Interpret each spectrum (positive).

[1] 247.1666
82.9445 188
104.9919 59
124.0865 999 C6H10N3+
148.0869 50 C8H10N3+ (loss of C4H9N3)
Assignment: The ion is C12H19N6+. Estimated probability 0.99. tR 467 s. Energy setting: 35.

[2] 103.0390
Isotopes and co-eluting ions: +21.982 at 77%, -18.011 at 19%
41.0384 63 C3H5+ (loss of CH2O3)
43.0176 999 C2H3O+ (loss of C2H4O2)
57.0332 372 C3H5O+ (loss of CH2O2)
58.0648 408
59.0682 59
59.0727 147
61.0281 91 C2H5O2+ (loss of C2H2O)
62.0315 44
85.0281 539 C4H5O2+ (loss of H2O)
103.0386 223 C4H7O3+ precursor
Assignment: The ion is C4H7O3+. Possibly formed in the source. Estimated probability 1.00. tR 476 s. Energy setting: 35.

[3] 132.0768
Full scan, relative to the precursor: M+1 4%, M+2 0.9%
43.0289 184
44.0493 999 C2H6N+ (loss of C2H4N2O2)
68.0492 143
86.0597 202
90.0546 481 C3H8NO2+ (loss of CH2N2)
132.0763 155 C4H10N3O2+ precursor
Assignment: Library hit: Creatine; C4H9N3O2; [M+H]+; CN(CC(=O)O)C(=N)N. Compound class: Organic acids and derivatives > Carboxylic acids and derivatives. tR 478 s. Energy setting: 35.

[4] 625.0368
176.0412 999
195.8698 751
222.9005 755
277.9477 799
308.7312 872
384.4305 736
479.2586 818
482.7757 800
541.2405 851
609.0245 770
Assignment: Unassigned. tR 478 s. Energy setting: 35.

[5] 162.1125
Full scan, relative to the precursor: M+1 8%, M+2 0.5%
43.0177 637 C2H3O+
44.0493 53 C2H6N+
57.0333 152 C3H5O+
58.0649 87 C3H8N+
59.0727 68
60.0805 999 C3H10N+
85.0281 512 C4H5O2+ (loss of C3H11NO)
102.0910 306 C5H12NO+ (loss of C2H4O2)
103.0386 588 C4H7O3+ (loss of C3H9N)
162.1120 567 C7H16NO3+ precursor
Assignment: The ion is C7H16NO3+. Likely class: Organonitrogen compounds. Estimated probability 1.00. tR 482 s. Energy setting: 35.

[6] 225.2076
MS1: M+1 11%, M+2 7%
44.0493 123 C2H6N+
70.0648 365 C4H8N+
82.0649 52 C5H8N+
96.0804 999 C6H10N+
208.1807 47 C12H22N3+ (loss of NH3)
Assignment: Ion C12H25N4+, likely [M+H]+ of C12H24N4; structure open. Estimated probability 0.91. tR 487 s. Energy setting: 35.
Chance of each structure for C12H24N4 [M+H]+: CC1CC2NC(C)NC3NC(C)CC(N1)C23, p=0.16; 5,12-dimethyl-1,4,8,11-tetrazacyclotetradeca-4,11-diene, CC1=NCCNCCC(C)=NCCNCC1, p=0.08; CC1CC2NC(C)CC3NC(C)CC(N1)N32, p=0.07; none of these, p=0.69

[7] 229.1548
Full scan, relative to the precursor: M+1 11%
58.0649 156 C3H8N+
60.0805 163 C3H10N+
70.0649 999 C4H8N+
96.0805 50 C6H10N+
114.0546 84 C5H8NO2+
142.0860 342 C7H12NO2+ (loss of C4H9NO)
229.1545 296 C11H21N2O3+ precursor
Assignment: The ion is C11H21N2O3+. Likely class: Carboxylic acids and derivatives. Estimated probability 0.99. tR 489 s. Energy setting: 35.
Chance of each structure for C11H20N2O3 [M]+: Tmap, CC(C(=O)N1CCCC1C(=O)[O-])[N+](C)(C)C, p=0.30; none of these, p=0.70

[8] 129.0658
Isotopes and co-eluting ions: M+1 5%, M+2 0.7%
56.0492 151 C3H6N+ (loss of C2H3NO2)
83.0601 999 C4H7N2+ (loss of CH2O2)
129.0654 66 C5H9N2O2+ precursor
Assignment: The ion is C5H9N2O2+. Likely class: Carboxylic acids and derivatives. Estimated probability 1.00. tR 489 s. Energy setting: 35.
Chance of each structure: Glutamine, NC(=O)CCC(N)C(=O)O as [M+H-H2O]+, p=0.30; 2-Amino-4-cyanobutanoic acid, N#CCCC(N)C(=O)O as [M+H]+, p=0.17; 5-amino-3,4-dihydro-2H-pyrrole-2-carboxylic acid, NC1=NC(C(=O)O)CC1 as [M+H]+, p=0.06; none of these, p=0.47

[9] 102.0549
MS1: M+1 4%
42.0336 123 C2H4N+ (loss of C2H4O2)
43.0177 704 C2H3O+ (loss of C2H5NO)
56.0492 999 C3H6N+ (loss of CH2O2)
58.0649 42 C3H8N+ (loss of CO2)
61.0281 781 C2H5O2+ (loss of C2H3N)
102.0546 48 C4H8NO2+ precursor
Assignment: The ion is C4H8NO2+. Estimated probability 1.00. tR 490 s. Energy setting: 35.

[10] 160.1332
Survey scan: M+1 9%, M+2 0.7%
43.0176 77 C2H3O+
55.0540 999 C4H7+
58.0649 44 C3H8N+
59.0489 180 C3H7O+
60.0805 675 C3H10N+
83.0488 68 C5H7O+ (loss of C3H11NO)
101.0593 412 C5H9O2+ (loss of C3H9N)
160.1327 343 C8H18NO2+ precursor
Assignment: The ion is C8H18NO2+. Estimated probability 1.00. tR 490 s. Energy setting: 35.

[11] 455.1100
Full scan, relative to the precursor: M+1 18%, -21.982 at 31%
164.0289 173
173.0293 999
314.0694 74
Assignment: Unknown. tR 492 s. Energy setting: 35.

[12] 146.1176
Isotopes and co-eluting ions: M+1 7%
43.0177 532 C2H3O+
45.0333 412 C2H5O+
60.0805 664 C3H10N+ (loss of C4H6O2)
87.0437 999 C4H7O2+ (loss of C3H9N)
146.1171 302 C7H16NO2+ precursor
Assignment: Ion C7H16NO2+, likely [M]+ of C7H16NO2; structure open. Estimated probability 0.90. tR 497 s. Energy setting: 35.
Chance of each structure for C7H16NO2 [M]+: Deoxycarnitine, C[N+](C)(C)CCCC(=O)O, p=0.37; Acetylcholine, CC(=O)OCC[N+](C)(C)C, p=0.10; none of these, p=0.53

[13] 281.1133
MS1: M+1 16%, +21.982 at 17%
70.0285 41 C3H4NO+
88.0389 344 C3H6NO2+
91.0539 150 C7H7+ benzyl/tropylium
103.0539 73 C8H7+
120.0804 999 C8H10N+ phenylalanine immonium
130.0647 47 C9H8N+
166.0857 246 C9H12NO2+ (*NC(Cc1ccccc1)C(=O)O)
175.0864 70 C10H11N2O+
200.0700 61 C12H10NO2+ (loss of CH7NO3)
Assignment: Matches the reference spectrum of Asp-Phe. Formula C13H16N2O5, ion [M+H]+, structure NC(CC(=O)O)C(=O)NC(Cc1ccccc1)C(=O)O. Class: Organic acids and derivatives / Carboxylic acids and derivatives. tR 505 s. Energy setting: 35.

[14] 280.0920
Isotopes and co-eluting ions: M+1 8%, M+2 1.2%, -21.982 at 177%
86.0961 304 C5H12N+
104.1066 999 C5H14NO+ choline
221.0180 246 C5H11NaO6P+ (*CCOP(=O)([O-])OCC(O)CO)
280.0915 70 C8H20NNaO6P+ precursor
Assignment: C8H20NO6P, seen as [M+Na]+. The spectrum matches Glycero-3-phosphocholine, C[N+](C)(C)CCOP(=O)([O-])OCC(O)CO (MSI level 2). Compound class: Lipids and lipid-like molecules > Glycerophospholipids. tR 506 s. Energy setting: 35.

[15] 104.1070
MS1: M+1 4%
44.0493 125 C2H6N+ (loss of C3H8O)
45.0333 353 C2H5O+ (loss of C3H9N)
45.0571 68
58.0648 242 C3H8N+ dimethyliminium
59.0727 46
60.0805 762 C3H10N+ protonated trimethylamine
104.1066 999 C5H14NO+ precursor
Assignment: Choline, C5H14NO, [M]+, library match (level 2). SMILES [N+](C)(C)(C)CCO. (Organic nitrogen compounds > Organonitrogen compounds) Co-elutes with scan 14, which gives this ion as a fragment: possibly formed in the source. tR 508 s. Energy setting: 35.

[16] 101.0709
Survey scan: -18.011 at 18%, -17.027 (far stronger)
41.0384 145 C3H5+ (loss of CH4N2O)
56.0492 845 C3H6N+ (loss of CH3NO)
84.0440 999 C4H6NO+ (loss of NH3)
Assignment: The ion is C4H9N2O+. Estimated probability 1.00. tR 509 s. Energy setting: 35.

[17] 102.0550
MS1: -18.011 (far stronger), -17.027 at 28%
41.0384 76 C3H5+ (loss of CH3NO2)
42.0336 173 C2H4N+ (loss of C2H4O2)
43.0176 842 C2H3O+ (loss of C2H5NO)
56.0492 340 C3H6N+ (loss of CH2O2)
61.0281 999 C2H5O2+ (loss of C2H3N)
84.0440 322 C4H6NO+ (loss of H2O)
85.0474 70
Assignment: The ion is C4H8NO2+. Estimated probability 1.00. tR 511 s. Energy setting: 35.

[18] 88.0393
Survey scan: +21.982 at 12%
42.0336 999 C2H4N+ (loss of CH2O2)
43.0177 98 C2H3O+ (loss of CH3NO)
44.0493 137 C2H6N+ (loss of CO2)
45.0333 121 C2H5O+ (loss of HNCO)
52.9762 49
70.0648 218
88.0390 274 C3H6NO2+ precursor
Assignment: Ion C3H6NO2+, likely [M+H]+ of C3H5NO2; structure open. Estimated probability 0.96. tR 514 s. Energy setting: 35.
Chance of each structure for C3H5NO2 [M+H]+: aziridine-2-carboxylic acid, O=C(O)C1CN1, p=0.06; 2-iminiopropanoate, CC(=N)C(=O)O, p=0.06; none of these, p=0.88

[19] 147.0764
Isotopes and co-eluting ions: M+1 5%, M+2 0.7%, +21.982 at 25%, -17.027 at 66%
41.0384 51
56.0492 127 C3H6N+ (loss of C2H5NO3)
84.0441 999 C4H6NO+ (loss of CH5NO2)
130.0494 132 C5H8NO3+ (loss of NH3)
Assignment: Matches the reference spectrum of Glutamine. Formula C5H10N2O3, ion [M+H]+, structure N=C(O)CCC(N)C(=O)O. Compound class: Organic acids and derivatives > Carboxylic acids and derivatives. tR 514 s. Energy setting: 35.

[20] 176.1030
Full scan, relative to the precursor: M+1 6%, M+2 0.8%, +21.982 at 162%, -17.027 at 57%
70.0648 999 C4H8N+
113.0705 174 C5H9N2O+ (loss of CH5NO2)
159.0759 84 C6H11N2O3+ (loss of NH3)
Assignment: C6H13N3O3, seen as [M+H]+. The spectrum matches Citrulline, NC(=O)NCCCC(N)C(=O)O (MSI level 2). (Carboxylic acids and derivatives). tR 519 s. Energy setting: 35.

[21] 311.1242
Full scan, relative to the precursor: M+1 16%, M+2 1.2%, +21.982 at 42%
84.0441 571 C4H6NO+
91.0539 60 C7H7+ benzyl/tropylium
119.0488 249 C8H7O+
123.0437 431 C7H7O2+
130.0495 129 C5H8NO3+
136.0753 999 C8H10NO+ tyrosine immonium
147.0436 194 C9H7O2+
165.0542 597 C9H9O3+ (*C(Cc1ccc(O)cc1)C(=O)O)
182.0808 440 C9H12NO3+
202.0856 50 C12H12NO2+
Assignment: Putatively Glutamyltyrosine (C14H18N2O6, [M+H]+): NC(CCC(O)=NC(Cc1ccc(O)cc1)C(=O)O)C(=O)O. (Organic acids and derivatives > Carboxylic acids and derivatives). tR 525 s. Energy setting: 35.

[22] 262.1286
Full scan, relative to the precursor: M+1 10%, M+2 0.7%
60.0805 146 C3H10N+
85.0281 999 C4H5O2+
101.0230 54 C4H5O3+
103.0386 65 C4H7O3+
262.1284 62 C11H20NO6+ precursor
Assignment: [M+H]+ of CAR 4:1;O2, C11H19NO6; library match, given at the level the spectrum supports. Belongs to acylcarnitine. tR 534 s. Energy setting: 35.

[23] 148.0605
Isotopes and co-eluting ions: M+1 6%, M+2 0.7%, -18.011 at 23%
41.0384 56 C3H5+
56.0493 200 C3H6N+ (loss of C2H4O4)
84.0441 999 C4H6NO+ (loss of CH2O2 + H2O)
102.0546 93 C4H8NO2+ (loss of CH2O2)
130.0495 45
Assignment: glutamic acid, C5H9NO4, [M+H]+, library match (level 2). SMILES NC(CCC(=O)O)C(=O)O. (Organic acids and derivatives / Carboxylic acids and derivatives). tR 535 s. Energy setting: 35.

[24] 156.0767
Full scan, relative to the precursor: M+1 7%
56.0493 79 C3H6N+
82.0523 119
83.0601 384 C4H7N2+ (*Cc1cnc[nH]1)
93.0445 207 C5H5N2+ (loss of CH5NO2)
95.0601 114 C5H7N2+ (loss of CH3NO2)
110.0711 999 C5H8N3+ histidine immonium
156.0766 57 C6H10N3O2+ precursor
Assignment: Level 2: histidine | C6H9N3O2 | [M+H]+ | NC(Cc1cnc[nH]1)C(=O)O. Compound class: Organic acids and derivatives > Carboxylic acids and derivatives. tR 542 s. Energy setting: 35.

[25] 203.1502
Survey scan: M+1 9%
46.0650 322 C2H8N+
70.0649 999 C4H8N+
71.0601 341 C3H7N2+
72.0805 47 C4H10N+
88.0866 233 C3H10N3+
116.0703 170 C5H10NO2+ (loss of C3H9N3)
158.1285 44 C7H16N3O+ (loss of CH3NO)
203.1498 77 C8H19N4O2+ precursor
Assignment: Ion C8H19N4O2+, likely [M+H]+ of C8H18N4O2; structure open. Likely class: Carboxylic acids and derivatives. Estimated probability 0.99. tR 542 s. Energy setting: 35.

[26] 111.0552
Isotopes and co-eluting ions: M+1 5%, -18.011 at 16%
56.0492 103 C3H6N+ (loss of C2HNO)
81.0444 168 C4H5N2+ (loss of CH2O)
82.0522 999
83.0600 599 C4H7N2+ (loss of CO)
84.0634 52
94.0477 41
111.0549 498 C5H7N2O+ precursor
Assignment: Ion C5H7N2O+, likely [M+H]+ of C5H6N2O; structure open. Likely class: Azoles. Estimated probability 1.00. tR 543 s. Energy setting: 35.
Chance of each structure for C5H6N2O [M+H]+: Imidazole-4-acetaldehyde, O=CCc1c[nH]cn1, p=0.49; none of these, p=0.51

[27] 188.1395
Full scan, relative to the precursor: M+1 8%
42.0337 76 C2H4N+
59.0601 85 C2H7N2+
67.0540 51 C5H7+
72.0805 203
84.0805 999 C5H10N+
85.0644 43 C5H9O+
100.0753 88
130.0858 129 C6H12NO2+ (loss of C2H6N2)
143.1175 81 C7H15N2O+ (loss of CH3NO)
188.1388 48 C8H18N3O2+ precursor
Assignment: Level 3: C8H17N3O2 | [M+H]+ | NIL or isomer | C(CCCN=C(C)N)C(N)C(=O)O. Compound class: Organic acids and derivatives > Carboxylic acids and derivatives. tR 544 s. Energy setting: 35.

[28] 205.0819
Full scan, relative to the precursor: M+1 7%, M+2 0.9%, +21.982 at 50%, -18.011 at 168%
56.0492 68 C3H6N+
76.0390 170 C2H6NO2+
84.0440 999 C4H6NO+
102.0546 48 C4H8NO2+ (*CCC(N)C(=O)O)
Assignment: Level 2: Glutamylglycine | C7H12N2O5 | [M+H]+ | NC(CCC(=O)NCC(=O)O)C(=O)O. (Carboxylic acids and derivatives). tR 548 s. Energy setting: 35.

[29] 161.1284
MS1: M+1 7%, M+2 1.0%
56.0492 50 C3H6N+
67.0539 47 C5H7+ (loss of C2H10N2O2)
84.0804 999 C5H10N+ (loss of C2H7NO2)
98.0960 56 C6H12N+ (loss of CH5NO2)
130.0858 89 C6H12NO2+ (loss of CH5N)
Assignment: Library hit: N-Methyllysine; C7H16N2O2; [M+H]+; CNCCCCC(N)C(=O)O. Belongs to Carboxylic acids and derivatives. tR 549 s. Energy setting: 35.

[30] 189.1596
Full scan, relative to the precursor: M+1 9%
60.0805 233 C3H10N+ protonated trimethylamine
67.0539 66 C5H7+
70.0648 85
84.0804 999 C5H10N+
85.0838 59
130.0859 118 C6H12NO2+ (loss of C3H9N)
Assignment: Putatively Nepsilon,nepsilon,nepsilon-trimethyllysine (C9H20N2O2, [M+H]+): O=C([O-])C(N)CCCC[N+](C)(C)C. Compound class: Organic acids and derivatives > Carboxylic acids and derivatives. tR 549 s. Energy setting: 35.

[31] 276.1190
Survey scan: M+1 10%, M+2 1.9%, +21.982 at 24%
84.0441 999 C4H6NO+
101.0706 80 C4H9N2O+
102.0546 45 C4H8NO2+
130.0495 863 C5H8NO3+
147.0760 349 C5H11N2O3+
Assignment: The ion is C10H18N3O6+. Likely class: Carboxylic acids and derivatives. Estimated probability 1.00. tR 550 s. Energy setting: 35.

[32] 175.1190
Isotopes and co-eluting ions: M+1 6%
60.0554 294
70.0649 999 C4H8N+
116.0702 82 C5H10NO2+ (*CCCC(N)C(=O)O)
Assignment: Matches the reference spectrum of Arginine. Formula C6H14N4O2, ion [M+H]+, structure N=C(N)NCCCC(N)C(=O)O. Belongs to Organic acids and derivatives > Carboxylic acids and derivatives. tR 554 s. Energy setting: 35.

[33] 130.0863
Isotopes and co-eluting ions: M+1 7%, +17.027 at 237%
56.0492 103 C3H6N+ (loss of C3H6O2)
70.0648 74 C4H8N+ (loss of C2H4O2)
71.0488 43 C4H7O+ (loss of C2H5NO)
84.0805 999 C5H10N+ (loss of CH2O2)
130.0858 80 C6H12NO2+ precursor
Assignment: The ion is C6H12NO2+. Likely class: Carboxylic acids and derivatives. Estimated probability 1.00. tR 557 s. Energy setting: 35.

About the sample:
Sample origin: Homo sapiens
Mass spectrometer: Thermo Orbitrap Fusion Lumos Tribrid
Material: bone marrow serum
Time: day 28 after CAR T infusion
Clinical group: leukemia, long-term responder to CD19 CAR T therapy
Method: HILIC positive
Treatment: CD19 CAR T cell therapy
Sample: outcome: Long-term responders
Title: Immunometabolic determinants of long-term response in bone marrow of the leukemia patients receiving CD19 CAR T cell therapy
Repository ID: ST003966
